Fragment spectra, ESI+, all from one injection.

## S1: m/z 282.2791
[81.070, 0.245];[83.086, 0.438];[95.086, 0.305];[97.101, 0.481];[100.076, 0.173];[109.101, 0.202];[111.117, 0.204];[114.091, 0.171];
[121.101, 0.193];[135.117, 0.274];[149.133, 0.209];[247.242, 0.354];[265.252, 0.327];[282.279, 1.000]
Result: [M+H]+ of FA 18:1 amide, C18H35NO; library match, given at the level the spectrum supports. Compound class: fatty acid amide. Retention 11.2 min.
Assigned peaks: m/z 81.070 C6H9+ | m/z 83.086 C6H11+ (C12H25NO lost) | m/z 95.086 C7H11+ (C11H25NO lost) | m/z 97.101 C7H13+ (C11H23NO lost) | m/z 100.076 C5H10NO+ (C13H26 lost) | m/z 109.101 C8H13+ (C10H23NO lost) | m/z 111.117 C8H15+ (C10H21NO lost) | m/z 114.091 C6H12NO+ (C12H24 lost) | m/z 121.101 C9H13+ (C9H23NO lost) | m/z 135.117 C10H15+ (C8H21NO lost) | m/z 149.133 C11H17+ (C7H19NO lost) | m/z 247.242 C18H31+ (H2O + NH3 lost) | m/z 265.252 C18H33O+ (NH3 lost) | m/z 282.279 C18H36NO+ precursor

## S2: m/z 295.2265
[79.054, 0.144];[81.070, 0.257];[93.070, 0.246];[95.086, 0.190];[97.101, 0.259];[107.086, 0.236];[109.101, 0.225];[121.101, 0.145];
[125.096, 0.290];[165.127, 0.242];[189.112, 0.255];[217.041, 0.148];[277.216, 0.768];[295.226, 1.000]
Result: C18H30O3, [M+H]+: FA 18:3;O or an isomer (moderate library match). Compound class: fatty acid. Retention 8.2 min.
Assigned peaks: m/z 79.054 C6H7+ | m/z 81.070 C6H9+ | m/z 93.070 C7H9+ | m/z 95.086 C7H11+ | m/z 97.101 C7H13+ (C11H18O3 lost) | m/z 107.086 C8H11+ (C10H20O3 lost) | m/z 109.101 C8H13+ (C10H18O3 lost) | m/z 121.101 C9H13+ (C9H18O3 lost) | m/z 125.096 C8H13O+ (C10H18O2 lost) | m/z 165.127 C11H17O+ (C7H14O2 lost) | m/z 277.216 C18H29O2+ (H2O lost) | m/z 295.226 C18H31O3+ precursor

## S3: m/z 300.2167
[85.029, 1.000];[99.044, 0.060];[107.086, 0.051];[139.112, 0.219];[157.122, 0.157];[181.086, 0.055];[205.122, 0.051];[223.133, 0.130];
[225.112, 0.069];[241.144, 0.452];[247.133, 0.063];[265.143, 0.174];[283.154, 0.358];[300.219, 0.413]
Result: [M+H]+ of CAR 9:1, C16H29NO4 (rule-based lipid annotation). Retention 6.6 min.
Assigned peaks: m/z 85.029 C4H5O2+ | m/z 99.044 C5H7O2+ | m/z 107.086 C8H11+ (C8H19NO4 lost) | m/z 139.112 C9H15O+ (C7H15NO3 lost) | m/z 157.122 C9H17O2+ (C7H13NO2 lost) | m/z 205.122 C13H17O2+ (C3H13NO2 lost) | m/z 223.133 C13H19O3+ (C3H11NO lost) | m/z 241.144 C13H21O4+ (C3H9N lost) | m/z 300.219 C16H30NO4+ precursor

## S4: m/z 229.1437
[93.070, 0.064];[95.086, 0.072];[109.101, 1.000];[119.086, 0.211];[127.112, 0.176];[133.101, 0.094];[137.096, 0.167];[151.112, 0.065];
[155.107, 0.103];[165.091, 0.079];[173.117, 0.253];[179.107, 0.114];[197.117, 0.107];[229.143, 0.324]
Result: No confident match or formula. Retention 6.6 min.

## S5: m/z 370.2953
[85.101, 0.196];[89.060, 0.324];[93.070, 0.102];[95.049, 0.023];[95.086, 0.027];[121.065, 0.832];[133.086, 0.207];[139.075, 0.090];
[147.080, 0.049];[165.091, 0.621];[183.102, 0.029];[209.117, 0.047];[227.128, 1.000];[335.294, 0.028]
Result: MG 18:3, C21H36O4, [M+NH4]+ (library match). Belongs to monoacylglycerol. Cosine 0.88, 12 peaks. Retention 10.7 min.
Assigned peaks: m/z 85.101 C6H13+ | m/z 93.070 C7H9+ | m/z 95.049 C6H7O+ | m/z 121.065 C8H9O+ | m/z 139.075 C8H11O2+ | m/z 147.080 C10H11O+ | m/z 165.091 C10H13O2+ | m/z 183.102 C10H15O3+ (C11H25NO lost) | m/z 227.128 C12H19O4+ (C9H21N lost)

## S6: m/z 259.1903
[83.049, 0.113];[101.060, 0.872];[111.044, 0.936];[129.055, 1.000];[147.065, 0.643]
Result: Putatively dibutyladipate (C14H26O4, [M+H]+): CCCCOC(=O)CCCCC(=O)OCCCC. Class: Lipids and lipid-like molecules / Fatty Acyls. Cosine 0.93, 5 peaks. Retention 10.1 min.
Assigned peaks: m/z 83.049 C5H7O+ (C9H20O3 lost) | m/z 101.060 C5H9O2+ (piece *C(=O)OCCCC) | m/z 111.044 C6H7O2+ (C8H20O2 lost) | m/z 129.055 C6H9O3+ (C8H18O lost) | m/z 147.065 C6H11O4+ (C8H16 lost)

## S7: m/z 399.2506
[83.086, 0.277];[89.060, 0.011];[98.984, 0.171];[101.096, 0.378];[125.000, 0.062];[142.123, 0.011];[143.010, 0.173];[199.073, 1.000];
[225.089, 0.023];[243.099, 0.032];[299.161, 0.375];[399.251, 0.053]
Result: [M+H]+ of Tri(butoxyethyl)phosphate (C18H39O7P); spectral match. CCCCOCCOP(=O)(OCCOCCCC)OCCOCCCC. Belongs to Organic phosphoric acids and derivatives. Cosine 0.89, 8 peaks. Retention 10.4 min.
Assigned peaks: m/z 83.086 C6H11+ | m/z 98.984 H4O4P+ | m/z 101.096 C6H13O+ (piece *CCOCCCC) | m/z 125.000 C2H6O4P+ | m/z 143.010 C2H8O5P+ | m/z 199.073 C6H16O5P+ | m/z 225.089 C8H18O5P+ (C10H22O2 lost) | m/z 243.099 C8H20O6P+ (C10H20O lost) | m/z 299.161 C12H28O6P+ (piece *OP(=O)(OCCOCCCC)OCCOCCCC) | m/z 399.251 C18H40O7P+ precursor

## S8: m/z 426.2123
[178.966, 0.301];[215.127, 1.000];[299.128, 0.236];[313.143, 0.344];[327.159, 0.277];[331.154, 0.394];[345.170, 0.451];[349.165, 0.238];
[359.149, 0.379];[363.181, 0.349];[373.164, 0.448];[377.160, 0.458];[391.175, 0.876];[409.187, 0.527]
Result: Not annotated. Retention 7.1 min.

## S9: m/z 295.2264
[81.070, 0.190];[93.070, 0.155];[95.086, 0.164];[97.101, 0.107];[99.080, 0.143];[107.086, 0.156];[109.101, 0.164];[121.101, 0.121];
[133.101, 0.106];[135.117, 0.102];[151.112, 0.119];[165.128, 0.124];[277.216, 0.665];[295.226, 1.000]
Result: Level 3: C18H30O3 | [M+H]+ | FA 18:3;O or isomer. Belongs to fatty acid. Retention 10.0 min.
Assigned peaks: m/z 81.070 C6H9+ | m/z 93.070 C7H9+ | m/z 95.086 C7H11+ | m/z 97.101 C7H13+ (C11H18O3 lost) | m/z 99.080 C6H11O+ (C12H20O2 lost) | m/z 107.086 C8H11+ (C10H20O3 lost) | m/z 109.101 C8H13+ (C10H18O3 lost) | m/z 121.101 C9H13+ (C9H18O3 lost) | m/z 133.101 C10H13+ (C8H18O3 lost) | m/z 135.117 C10H15+ (C8H16O3 lost) | m/z 151.112 C10H15O+ (C8H16O2 lost) | m/z 165.128 C11H17O+ (C7H14O2 lost) | m/z 277.216 C18H29O2+ (H2O lost) | m/z 295.226 C18H31O3+ precursor

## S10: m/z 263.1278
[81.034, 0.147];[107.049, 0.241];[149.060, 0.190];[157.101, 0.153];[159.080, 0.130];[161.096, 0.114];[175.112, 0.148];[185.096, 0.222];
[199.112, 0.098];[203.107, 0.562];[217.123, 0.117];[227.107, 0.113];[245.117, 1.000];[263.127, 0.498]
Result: Level 3: C15H18O4 | [M+H]+ | Psilostachyin B or isomer | C12OC(=O)C(=C)C1CCC(C)=C1CCC(=O)OC12C The spectrum does not separate it from CC1C(=O)OC2C3=C(CO)C(=O)C=CC3(C)CCC12. Class: Lipids and lipid-like molecules > Prenol lipids. Retention 6.8 min.
Assigned peaks: m/z 157.101 C12H13+ (C3H6O4 lost) | m/z 161.096 C11H13O+ (C4H6O3 lost) | m/z 175.112 C12H15O+ (C3H4O3 lost) | m/z 185.096 C13H13O+ (C2H6O3 lost) | m/z 199.112 C14H15O+ (CH2O2 + H2O lost) | m/z 203.107 C13H15O2+ (C2H4O2 lost) | m/z 217.123 C14H17O2+ (CH2O2 lost) | m/z 227.107 C15H15O2+ (2 H2O lost) | m/z 245.117 C15H17O3+ (H2O lost) | m/z 263.127 C15H19O4+ precursor

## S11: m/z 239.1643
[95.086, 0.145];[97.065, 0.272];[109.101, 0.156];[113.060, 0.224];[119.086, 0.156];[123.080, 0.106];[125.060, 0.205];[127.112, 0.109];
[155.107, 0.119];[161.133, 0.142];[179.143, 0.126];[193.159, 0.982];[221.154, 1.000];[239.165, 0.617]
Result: C14H22O3, [M+H]+: 3,4-Dimethyl-5-pentyl-2-furanpropanoic acid or an isomer (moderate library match). CCCCCc1oc(CCC(=O)O)c(C)c1C. Compound class: Lipids and lipid-like molecules / Fatty Acyls. Retention 8.0 min.
Assigned peaks: m/z 95.086 C7H11+ (C7H12O3 lost) | m/z 109.101 C8H13+ (C6H10O3 lost) | m/z 119.086 C9H11+ (C5H12O3 lost) | m/z 123.080 C8H11O+ (C6H12O2 lost) | m/z 193.159 C13H21O+ (CH2O2 lost) | m/z 221.154 C14H21O2+ (H2O lost) | m/z 239.165 C14H23O3+ precursor

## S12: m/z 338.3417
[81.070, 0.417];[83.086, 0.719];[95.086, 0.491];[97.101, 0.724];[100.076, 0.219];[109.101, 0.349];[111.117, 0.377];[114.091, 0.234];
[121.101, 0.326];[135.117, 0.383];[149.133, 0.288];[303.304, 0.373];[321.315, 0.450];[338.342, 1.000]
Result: Lipid FA 22:1 amide (C22H43NO, [M+H]+), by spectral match. Compound class: fatty acid amide. Retention 12.4 min.
Assigned peaks: m/z 81.070 C6H9+ | m/z 83.086 C6H11+ | m/z 95.086 C7H11+ | m/z 97.101 C7H13+ | m/z 100.076 C5H10NO+ | m/z 109.101 C8H13+ | m/z 111.117 C8H15+ | m/z 114.091 C6H12NO+ | m/z 121.101 C9H13+ | m/z 135.117 C10H15+ | m/z 149.133 C11H17+ (C11H27NO lost) | m/z 303.304 C22H39+ (H2O + NH3 lost) | m/z 321.315 C22H41O+ (NH3 lost) | m/z 338.342 C22H44NO+ precursor

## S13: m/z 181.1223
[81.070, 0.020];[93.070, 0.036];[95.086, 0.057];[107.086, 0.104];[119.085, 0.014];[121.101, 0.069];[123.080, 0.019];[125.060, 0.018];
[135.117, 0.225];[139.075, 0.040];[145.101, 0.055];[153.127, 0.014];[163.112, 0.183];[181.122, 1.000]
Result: C11H16O2, seen as [M+H]+. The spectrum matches Dihydroactinidiolide, CC1(C)CCCC2(C)OC(=O)C=C12 (MSI level 2). Belongs to Organoheterocyclic compounds > Benzofurans. Retention 7.8 min.
Assigned peaks: m/z 81.070 C6H9+ (C5H8O2 lost) | m/z 93.070 C7H9+ (C4H8O2 lost) | m/z 95.086 C7H11+ (C4H6O2 lost) | m/z 107.086 C8H11+ (C3H6O2 lost) | m/z 119.085 C9H11+ (C2H6O2 lost) | m/z 121.101 C9H13+ (C2H4O2 lost) | m/z 123.080 C8H11O+ (C3H6O lost) | m/z 125.060 C7H9O2+ (C4H8 lost) | m/z 135.117 C10H15+ (CH2O2 lost) | m/z 139.075 C8H11O2+ (C3H6 lost) | m/z 145.101 C11H13+ (2 H2O lost) | m/z 153.127 C10H17O+ (CO lost) | m/z 163.112 C11H15O+ (H2O lost) | m/z 181.122 C11H17O2+ precursor

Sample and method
Source given for the study: environmental samples
Instrument: Q Exactive
Run details: setting: coral reef, Moorea; extract: solid-phase extraction (PPL); material: reef seawater dissolved organic matter (PPL extract)
Dataset: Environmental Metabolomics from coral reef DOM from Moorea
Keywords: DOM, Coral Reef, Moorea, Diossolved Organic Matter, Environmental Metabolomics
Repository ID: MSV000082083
